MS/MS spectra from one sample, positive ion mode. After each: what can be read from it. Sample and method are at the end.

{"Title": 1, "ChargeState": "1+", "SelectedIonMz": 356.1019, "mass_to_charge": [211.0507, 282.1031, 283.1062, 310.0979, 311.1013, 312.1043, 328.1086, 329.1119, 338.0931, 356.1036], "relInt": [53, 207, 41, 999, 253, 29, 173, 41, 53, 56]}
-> C21H14N3O3+; most likely C21H13N3O3 as [M+H]+. No structure assigned. Elutes at 20.3 min.
Structure candidates for C21H13N3O3 [M+H]+, most likely first: Pityriacitrin B, O=C(O)c1cc2c([nH]c3ccccc32)c(C(=O)c2c[nH]c3ccccc23)n1: 43%; O=C(O)c1cc2c([nH]c3ccccc32)c(=O)c(-c2c[nH]c3ccccc23)n1: 10%; something else: 47%
Assigned peaks: m/z 211.0507 C12H7N2O2+; m/z 282.1031 C19H12N3+; m/z 310.0979 C20H12N3O+; m/z 328.1086 C20H14N3O2+; m/z 338.0931 C21H12N3O2+; m/z 356.1036 C21H14N3O3+ (precursor)

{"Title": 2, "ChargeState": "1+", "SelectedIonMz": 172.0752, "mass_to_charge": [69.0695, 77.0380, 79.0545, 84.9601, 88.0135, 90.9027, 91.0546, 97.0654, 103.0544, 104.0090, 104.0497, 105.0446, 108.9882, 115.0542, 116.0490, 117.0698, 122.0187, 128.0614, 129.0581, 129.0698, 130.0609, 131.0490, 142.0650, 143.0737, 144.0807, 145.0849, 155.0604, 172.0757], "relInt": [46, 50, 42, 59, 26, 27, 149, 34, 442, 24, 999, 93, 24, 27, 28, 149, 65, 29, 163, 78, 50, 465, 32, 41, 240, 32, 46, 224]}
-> Composition C11H10NO+; not identified further. Elutes at 19.0 min.
Assigned peaks: m/z 77.0380 C6H5+; m/z 79.0545 C6H7+; m/z 91.0546 C7H7+; m/z 103.0544 C8H7+; m/z 104.0497 C7H6N+; m/z 117.0698 C9H9+; m/z 129.0581 C9H7N+•; m/z 129.0698 C10H9+; m/z 131.0490 C9H7O+; m/z 144.0807 C10H10N+; m/z 172.0757 C11H10NO+ (precursor)

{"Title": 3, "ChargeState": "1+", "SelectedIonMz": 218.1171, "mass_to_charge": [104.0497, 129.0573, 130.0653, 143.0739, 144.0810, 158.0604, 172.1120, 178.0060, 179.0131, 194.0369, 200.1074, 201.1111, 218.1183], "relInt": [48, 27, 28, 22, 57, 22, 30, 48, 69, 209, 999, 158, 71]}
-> C13H16NO2+; most likely C13H15NO2 as [M+H]+. No structure assigned. Elutes at 19.9 min.
Structure candidates for C13H15NO2 [M+H]+, most likely first: 4-(1H-indol-3-yl)-3-methylbutanoic acid, CC(CC(=O)O)Cc1c[nH]c2ccccc12: 10%; 1-hydroxy-1-(1H-indol-3-yl)-3-methylbutan-2-one, CC(C)C(=O)C(O)c1c[nH]c2ccccc12: 10%; something else: 80%
Assigned peaks: m/z 104.0497 C7H6N+; m/z 144.0810 C10H10N+; m/z 200.1074 C13H14NO+; m/z 218.1183 C13H16NO2+ (precursor)

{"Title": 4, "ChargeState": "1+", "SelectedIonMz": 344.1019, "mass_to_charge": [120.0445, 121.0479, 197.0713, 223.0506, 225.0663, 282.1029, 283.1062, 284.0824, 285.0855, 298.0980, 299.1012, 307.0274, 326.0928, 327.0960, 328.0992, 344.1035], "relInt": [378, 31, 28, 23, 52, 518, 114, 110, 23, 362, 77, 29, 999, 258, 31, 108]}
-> C20H14N3O3+; most likely C20H13N3O3 as [M+H]+. No structure assigned. Elutes at 18.4 min.
Assigned peaks: m/z 120.0445 C7H6NO+; m/z 225.0663 C13H9N2O2+; m/z 282.1029 C19H12N3+; m/z 284.0824 C18H10N3O+; m/z 298.0980 C19H12N3O+; m/z 326.0928 C20H12N3O2+; m/z 344.1035 C20H14N3O3+ (precursor)

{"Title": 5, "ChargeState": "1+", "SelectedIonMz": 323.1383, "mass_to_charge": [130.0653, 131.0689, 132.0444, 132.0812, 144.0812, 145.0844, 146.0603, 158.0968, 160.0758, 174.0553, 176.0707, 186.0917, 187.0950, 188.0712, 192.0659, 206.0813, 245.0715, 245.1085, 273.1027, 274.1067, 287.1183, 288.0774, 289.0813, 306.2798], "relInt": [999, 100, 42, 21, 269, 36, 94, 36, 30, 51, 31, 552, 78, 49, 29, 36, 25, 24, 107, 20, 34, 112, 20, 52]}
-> C19H19N2O3+; most likely C19H18N2O3 as [M+H]+. No structure assigned. Elutes at 18.7 min.
Assigned peaks: m/z 130.0653 C9H8N+; m/z 132.0444 C8H6NO+; m/z 144.0812 C10H10N+; m/z 146.0603 C9H8NO+; m/z 174.0553 C10H8NO2+; m/z 186.0917 C12H12NO+; m/z 188.0712 C11H10NO2+; m/z 273.1027 C18H13N2O+

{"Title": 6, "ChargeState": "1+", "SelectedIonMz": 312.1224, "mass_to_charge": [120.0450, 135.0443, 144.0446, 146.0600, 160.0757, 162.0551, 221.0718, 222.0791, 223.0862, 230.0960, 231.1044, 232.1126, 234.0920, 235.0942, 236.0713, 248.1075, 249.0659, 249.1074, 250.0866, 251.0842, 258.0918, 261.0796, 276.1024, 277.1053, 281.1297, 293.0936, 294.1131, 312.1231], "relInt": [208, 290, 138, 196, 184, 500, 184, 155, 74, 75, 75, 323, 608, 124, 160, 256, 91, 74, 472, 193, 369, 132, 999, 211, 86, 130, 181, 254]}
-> Composition C18H18NO4+; not identified further. Elutes at 19.9 min.
Assigned peaks: m/z 120.0450 C7H6NO+; m/z 135.0443 C8H7O2+; m/z 144.0446 C9H6NO+; m/z 146.0600 C9H8NO+; m/z 160.0757 C10H10NO+; m/z 162.0551 C9H8NO2+; m/z 230.0960 C17H12N+; m/z 232.1126 C17H14N+; m/z 234.0920 C16H12NO+; m/z 236.0713 C15H10NO2+; m/z 248.1075 C17H14NO+; m/z 250.0866 C16H12NO2+; m/z 258.0918 C18H12NO+; m/z 261.0796 C17H11NO2+•; m/z 276.1024 C18H14NO2+; m/z 294.1131 C18H16NO3+; m/z 312.1231 C18H18NO4+ (precursor)

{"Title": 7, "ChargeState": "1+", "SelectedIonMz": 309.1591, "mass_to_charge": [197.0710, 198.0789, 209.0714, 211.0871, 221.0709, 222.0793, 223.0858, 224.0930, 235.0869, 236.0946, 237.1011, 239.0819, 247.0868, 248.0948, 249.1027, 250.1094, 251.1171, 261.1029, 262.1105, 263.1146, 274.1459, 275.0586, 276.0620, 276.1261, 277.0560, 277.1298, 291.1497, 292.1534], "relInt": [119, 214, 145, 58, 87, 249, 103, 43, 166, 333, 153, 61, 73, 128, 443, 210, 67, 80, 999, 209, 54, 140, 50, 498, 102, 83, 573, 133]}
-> C19H21N2O2+; most likely C19H20N2O2 as [M+H]+. No structure assigned. Elutes at 18.5 min.
Assigned peaks: m/z 197.0710 C12H9N2O+; m/z 198.0789 C12H10N2O+•; m/z 209.0714 C13H9N2O+; m/z 211.0871 C13H11N2O+; m/z 221.0709 C14H9N2O+; m/z 222.0793 C14H10N2O+•; m/z 223.0858 C14H11N2O+; m/z 235.0869 C15H11N2O+; m/z 236.0946 C15H12N2O+•; m/z 237.1011 C15H13N2O+; m/z 239.0819 C14H11N2O2+; m/z 247.0868 C16H11N2O+; m/z 248.0948 C16H12N2O+•; m/z 249.1027 C16H13N2O+; m/z 250.1094 C16H14N2O+•; m/z 251.1171 C16H15N2O+; m/z 261.1029 C17H13N2O+; m/z 262.1105 C17H14N2O+•; m/z 276.1261 C18H16N2O+•; m/z 291.1497 C19H19N2O+

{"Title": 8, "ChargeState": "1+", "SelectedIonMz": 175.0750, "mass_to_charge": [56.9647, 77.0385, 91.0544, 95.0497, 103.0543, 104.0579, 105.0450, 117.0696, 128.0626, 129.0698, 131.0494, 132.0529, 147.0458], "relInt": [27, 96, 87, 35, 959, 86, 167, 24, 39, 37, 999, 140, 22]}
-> Composition C11H11O2+; not identified further. Elutes at 19.1 min.
Assigned peaks: m/z 77.0385 C6H5+; m/z 91.0544 C7H7+; m/z 103.0543 C8H7+; m/z 131.0494 C9H7O+

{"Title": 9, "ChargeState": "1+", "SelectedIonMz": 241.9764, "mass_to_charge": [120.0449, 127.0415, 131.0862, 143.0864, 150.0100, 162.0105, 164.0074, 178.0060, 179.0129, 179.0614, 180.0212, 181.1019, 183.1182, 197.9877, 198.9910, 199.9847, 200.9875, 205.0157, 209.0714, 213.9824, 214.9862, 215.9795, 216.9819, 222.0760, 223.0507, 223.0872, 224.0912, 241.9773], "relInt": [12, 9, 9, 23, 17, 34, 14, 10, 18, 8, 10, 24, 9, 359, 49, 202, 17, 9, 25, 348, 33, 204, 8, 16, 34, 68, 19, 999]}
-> C10H6Cl2NO2+; most likely C10H5Cl2NO2 as [M+H]+. No structure assigned. Elutes at 19.8 min.
Assigned peaks: m/z 150.0100 C8H5ClN+; m/z 162.0105 C9H5ClN+; m/z 197.9877 C9H6Cl2N+; m/z 213.9824 C9H6Cl2NO+; m/z 241.9773 C10H6Cl2NO2+ (precursor)

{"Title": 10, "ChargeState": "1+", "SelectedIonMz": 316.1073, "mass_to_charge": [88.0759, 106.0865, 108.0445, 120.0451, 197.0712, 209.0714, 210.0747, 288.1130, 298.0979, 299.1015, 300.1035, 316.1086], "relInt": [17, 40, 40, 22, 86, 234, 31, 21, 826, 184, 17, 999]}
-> C19H14N3O2+; most likely C19H13N3O2 as [M+H]+. No structure assigned. Elutes at 18.5 min.
Assigned peaks: m/z 108.0445 C6H6NO+; m/z 197.0712 C12H9N2O+; m/z 209.0714 C13H9N2O+; m/z 298.0979 C19H12N3O+; m/z 316.1086 C19H14N3O2+ (precursor)

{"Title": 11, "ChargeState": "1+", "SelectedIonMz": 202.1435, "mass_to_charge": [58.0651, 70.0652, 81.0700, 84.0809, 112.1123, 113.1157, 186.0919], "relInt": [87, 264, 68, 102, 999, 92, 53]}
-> C10H20NO3+; most likely C10H19NO3 as [M+H]+. No structure assigned. Elutes at 19.2 min.
Assigned peaks: m/z 58.0651 C3H8N+; m/z 70.0652 C4H8N+; m/z 81.0700 C6H9+; m/z 84.0809 C5H10N+; m/z 112.1123 C7H14N+

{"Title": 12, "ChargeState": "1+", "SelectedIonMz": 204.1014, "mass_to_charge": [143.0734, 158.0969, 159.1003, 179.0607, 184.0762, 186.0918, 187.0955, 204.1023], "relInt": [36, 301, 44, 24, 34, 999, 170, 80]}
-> C12H14NO2+; most likely C12H13NO2 as [M+H]+. No structure assigned. Elutes at 18.8 min.
Assigned peaks: m/z 158.0969 C11H12N+; m/z 186.0918 C12H12NO+; m/z 204.1023 C12H14NO2+ (precursor)

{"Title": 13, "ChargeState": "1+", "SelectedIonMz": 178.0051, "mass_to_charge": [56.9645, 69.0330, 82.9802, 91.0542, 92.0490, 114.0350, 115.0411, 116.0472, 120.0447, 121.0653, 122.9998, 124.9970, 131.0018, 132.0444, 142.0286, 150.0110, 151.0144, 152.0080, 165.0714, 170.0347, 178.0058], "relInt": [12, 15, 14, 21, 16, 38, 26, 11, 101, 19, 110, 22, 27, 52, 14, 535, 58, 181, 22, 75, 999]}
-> Composition C9H5ClNO+; not identified further. Elutes at 19.4 min.
Assigned peaks: m/z 122.9998 C7H4Cl+; m/z 150.0110 C8H5ClN+; m/z 178.0058 C9H5ClNO+ (precursor)

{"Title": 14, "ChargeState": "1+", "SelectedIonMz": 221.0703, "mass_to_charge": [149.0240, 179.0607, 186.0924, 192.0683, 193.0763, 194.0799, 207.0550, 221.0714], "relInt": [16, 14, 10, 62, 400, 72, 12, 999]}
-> Composition C14H9N2O+; not identified further. Elutes at 19.0 min.
Assigned peaks: m/z 192.0683 C13H8N2+•; m/z 193.0763 C13H9N2+; m/z 221.0714 C14H9N2O+ (precursor)

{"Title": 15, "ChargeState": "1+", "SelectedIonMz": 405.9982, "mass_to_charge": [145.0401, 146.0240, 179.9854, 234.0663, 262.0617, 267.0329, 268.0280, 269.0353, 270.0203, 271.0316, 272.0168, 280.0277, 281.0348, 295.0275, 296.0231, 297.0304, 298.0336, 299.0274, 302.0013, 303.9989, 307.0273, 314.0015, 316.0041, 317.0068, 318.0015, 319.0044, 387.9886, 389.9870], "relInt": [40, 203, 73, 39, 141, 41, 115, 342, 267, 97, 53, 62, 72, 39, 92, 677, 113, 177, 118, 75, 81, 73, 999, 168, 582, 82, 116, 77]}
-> C17H10Cl2N3O5+; most likely C17H9Cl2N3O5 as [M+H]+. No structure assigned. Elutes at 18.6 min.
Assigned peaks: m/z 145.0401 C8H5N2O+; m/z 262.0617 C15H8N3O2+; m/z 267.0329 C15H8ClN2O+; m/z 268.0280 C14H7ClN3O+; m/z 280.0277 C15H7ClN3O+; m/z 296.0231 C15H7ClN3O2+; m/z 297.0304 C15H8ClN3O2+•; m/z 302.0013 C15H8Cl2N2O+•; m/z 307.0273 C17H8ClN2O2+; m/z 316.0041 C15H8Cl2N3O+; m/z 387.9886 C17H8Cl2N3O4+

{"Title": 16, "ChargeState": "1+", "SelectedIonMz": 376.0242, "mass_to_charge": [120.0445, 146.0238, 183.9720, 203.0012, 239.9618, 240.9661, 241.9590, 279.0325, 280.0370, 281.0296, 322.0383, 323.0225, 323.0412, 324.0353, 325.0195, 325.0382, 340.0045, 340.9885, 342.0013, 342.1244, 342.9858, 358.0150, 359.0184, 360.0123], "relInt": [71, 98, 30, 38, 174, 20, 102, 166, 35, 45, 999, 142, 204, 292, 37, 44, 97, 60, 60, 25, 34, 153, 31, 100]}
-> C17H12Cl2N3O3+; most likely C17H11Cl2N3O3 as [M+H]+. No structure assigned. Elutes at 18.0 min.
Assigned peaks: m/z 120.0445 C7H6NO+; m/z 239.9618 C10H4Cl2NO2+; m/z 279.0325 C16H8ClN2O+; m/z 322.0383 C17H9ClN3O2+; m/z 323.0225 C14H11Cl2N3O2+•; m/z 340.0045 C17H8Cl2N3O+; m/z 340.9885 C17H7Cl2N2O2+; m/z 358.0150 C17H10Cl2N3O2+

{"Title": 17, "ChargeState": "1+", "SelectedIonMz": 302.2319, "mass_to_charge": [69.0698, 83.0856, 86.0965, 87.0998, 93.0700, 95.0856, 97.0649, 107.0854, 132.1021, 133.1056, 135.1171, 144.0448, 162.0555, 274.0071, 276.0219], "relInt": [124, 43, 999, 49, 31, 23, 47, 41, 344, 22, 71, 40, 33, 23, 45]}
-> C16H32NO4+; most likely C16H31NO4 as [M+H]+. No structure assigned. Class: Carboxylic acids and derivatives. Elutes at 18.3 min.
Assigned peaks: m/z 69.0698 C5H9+; m/z 83.0856 C6H11+; m/z 86.0965 C5H12N+; m/z 97.0649 C6H9O+; m/z 107.0854 C8H11+; m/z 132.1021 C6H14NO2+; m/z 135.1171 C10H15+

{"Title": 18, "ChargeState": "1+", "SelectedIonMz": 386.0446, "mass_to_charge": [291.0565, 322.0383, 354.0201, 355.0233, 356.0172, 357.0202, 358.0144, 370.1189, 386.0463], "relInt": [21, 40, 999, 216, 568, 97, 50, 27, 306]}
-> C19H14Cl2N3O2+; most likely C19H13Cl2N3O2 as [M+H]+. No structure assigned. Elutes at 19.7 min.
Assigned peaks: m/z 354.0201 C18H10Cl2N3O+; m/z 358.0144 C17H10Cl2N3O2+; m/z 386.0463 C19H14Cl2N3O2+ (precursor)

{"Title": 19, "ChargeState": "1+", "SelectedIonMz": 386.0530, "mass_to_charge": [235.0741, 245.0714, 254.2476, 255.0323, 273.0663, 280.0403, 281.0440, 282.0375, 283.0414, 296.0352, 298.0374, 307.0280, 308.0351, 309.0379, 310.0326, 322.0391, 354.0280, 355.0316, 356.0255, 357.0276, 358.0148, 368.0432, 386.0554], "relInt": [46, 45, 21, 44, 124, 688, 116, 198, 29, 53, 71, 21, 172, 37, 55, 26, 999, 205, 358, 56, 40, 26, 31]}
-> C18H13ClN3O5+; most likely C18H12ClN3O5 as [M+H]+. No structure assigned. Elutes at 18.4 min.
Assigned peaks: m/z 245.0714 C16H9N2O+; m/z 255.0323 C14H8ClN2O+; m/z 273.0663 C17H9N2O2+; m/z 280.0403 C16H9ClN2O+•; m/z 298.0374 C15H9ClN3O2+; m/z 308.0351 C17H9ClN2O2+•; m/z 354.0280 C17H9ClN3O4+; m/z 386.0554 C18H13ClN3O5+ (precursor)

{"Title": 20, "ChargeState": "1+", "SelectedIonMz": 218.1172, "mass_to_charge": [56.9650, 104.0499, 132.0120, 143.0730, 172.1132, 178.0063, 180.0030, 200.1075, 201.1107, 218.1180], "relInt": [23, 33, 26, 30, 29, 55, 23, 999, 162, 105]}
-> C13H16NO2+; most likely C13H15NO2 as [M+H]+. No structure assigned. Elutes at 19.4 min.
Structure candidates for C13H15NO2 [M+H]+, most likely first: 4-(1H-indol-3-yl)-3-methylbutanoic acid, CC(CC(=O)O)Cc1c[nH]c2ccccc12: 7%; 1-hydroxy-1-(1H-indol-3-yl)-3-methylbutan-2-one, CC(C)C(=O)C(O)c1c[nH]c2ccccc12: 7%; something else: 86%
Assigned peaks: m/z 200.1075 C13H14NO+; m/z 218.1180 C13H16NO2+ (precursor)

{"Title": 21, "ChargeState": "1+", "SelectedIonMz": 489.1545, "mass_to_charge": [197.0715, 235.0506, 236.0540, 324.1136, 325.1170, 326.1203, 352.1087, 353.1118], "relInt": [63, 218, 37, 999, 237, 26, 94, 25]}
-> C29H21N4O4+; most likely C29H20N4O4 as [M+H]+. No structure assigned. Class: Benzene and substituted derivatives. Elutes at 19.5 min.
Assigned peaks: m/z 197.0715 C12H9N2O+; m/z 324.1136 C21H14N3O+; m/z 352.1087 C22H14N3O2+

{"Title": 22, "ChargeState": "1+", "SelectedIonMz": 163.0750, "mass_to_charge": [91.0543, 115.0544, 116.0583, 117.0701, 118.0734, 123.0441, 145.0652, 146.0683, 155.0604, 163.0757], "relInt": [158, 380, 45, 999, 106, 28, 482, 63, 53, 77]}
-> C10H11O2+; most likely C10H10O2 as [M+H]+. No structure assigned. Elutes at 19.9 min.
Assigned peaks: m/z 91.0543 C7H7+; m/z 115.0544 C9H7+; m/z 117.0701 C9H9+; m/z 145.0652 C10H9O+; m/z 163.0757 C10H11O2+ (precursor)

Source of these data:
Organism or sample type: Pseudomonas aurantiaca
Acquired on: maXis
Preparation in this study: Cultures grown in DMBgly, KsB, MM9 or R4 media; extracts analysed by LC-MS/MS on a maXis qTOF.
Strain: PB-St2
Data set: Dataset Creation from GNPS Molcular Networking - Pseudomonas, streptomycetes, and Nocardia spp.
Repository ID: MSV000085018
